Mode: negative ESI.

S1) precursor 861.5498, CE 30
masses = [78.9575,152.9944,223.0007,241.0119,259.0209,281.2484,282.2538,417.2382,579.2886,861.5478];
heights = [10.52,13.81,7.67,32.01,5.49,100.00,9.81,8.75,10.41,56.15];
assignment = ["","","","C6H10O8P-","","C18H33O2-","","","","C45H82O13P- precursor"]
Assignment: PI 18:1_18:1, C45H83O13P, [M-H]-; phosphatidylinositol by its class-specific fragments. RT = 1968 s

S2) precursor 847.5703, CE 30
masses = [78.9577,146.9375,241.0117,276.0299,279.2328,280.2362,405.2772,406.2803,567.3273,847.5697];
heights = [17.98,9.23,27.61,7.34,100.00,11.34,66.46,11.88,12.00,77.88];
assignment = ["","","C6H10O8P-","","C18H31O2-","","","","","C45H84O12P- precursor"]
Assignment: C45H84O12P-; most likely C45H85O12P as [M-H]-. No structure assigned. Class: Glycerophospholipids. Estimated probability 0.97. RT = 2060 s

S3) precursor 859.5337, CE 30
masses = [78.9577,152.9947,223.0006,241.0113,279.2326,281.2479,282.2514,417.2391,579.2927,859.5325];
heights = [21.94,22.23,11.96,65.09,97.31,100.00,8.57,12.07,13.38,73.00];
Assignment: Level 3: PI 18:1_18:2 | C45H81O13P | [M-H]-. RT = 1872 s

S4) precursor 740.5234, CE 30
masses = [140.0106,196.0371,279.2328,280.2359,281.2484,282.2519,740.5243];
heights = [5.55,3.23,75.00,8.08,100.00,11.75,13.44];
assignment = ["","","C18H31O2-","","C18H33O2-","","C41H75NO8P- precursor"]
Assignment: C41H75NO8P-; most likely C41H76NO8P as [M-H]-. No structure assigned. Class: Glycerophospholipids. Estimated probability 0.99. RT = 2038 s

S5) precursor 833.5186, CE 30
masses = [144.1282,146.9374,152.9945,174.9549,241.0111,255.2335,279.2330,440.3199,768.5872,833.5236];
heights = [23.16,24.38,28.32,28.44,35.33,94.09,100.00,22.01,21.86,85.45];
assignment = ["","","","","","C16H31O2-","C18H31O2-","","","C43H78O13P- precursor"]
Assignment: Lipid: PI 16:0_18:2 (C43H79O13P, [M-H]-). RT = 1851 s

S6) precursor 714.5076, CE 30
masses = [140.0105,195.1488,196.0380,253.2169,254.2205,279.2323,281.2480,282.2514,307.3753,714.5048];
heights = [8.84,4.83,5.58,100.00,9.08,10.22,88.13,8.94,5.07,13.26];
assignment = ["","","C5H11NO5P-","","","","","","","C39H73NO8P- precursor"]
Assignment: Head-group and chain ions give phosphatidylethanolamine: PE 16:1_18:1, C39H74NO8P, [M-H]-. Double-bond positions are not determined. RT = 2000 s

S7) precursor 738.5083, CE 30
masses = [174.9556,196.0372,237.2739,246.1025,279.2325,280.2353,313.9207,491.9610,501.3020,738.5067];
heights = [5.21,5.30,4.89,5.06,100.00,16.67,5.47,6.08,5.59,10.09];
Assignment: [M-H]- of PE 18:2_18:2, C41H74NO8P (rule-based lipid annotation). RT = 1939 s

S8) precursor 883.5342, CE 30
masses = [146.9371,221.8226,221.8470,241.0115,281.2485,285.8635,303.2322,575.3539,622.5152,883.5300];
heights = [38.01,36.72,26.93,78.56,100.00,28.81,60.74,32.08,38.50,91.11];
assignment = ["","","","","C18H33O2-","","","C33H52O6P-","C45H66O-•","C47H80O13P- precursor"]
Assignment: phosphatidylinositol; PI 18:1_20:4; C47H81O13P; [M-H]-. RT = 1864 s

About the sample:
Organism listed for the study: Reticulitermes speratus
Mass spectrometer: Q Exactive
Sample: tissue: Primary king midgut content; isolate: PKMC_MT552; organism: Reticulitermes speratus; sex: male
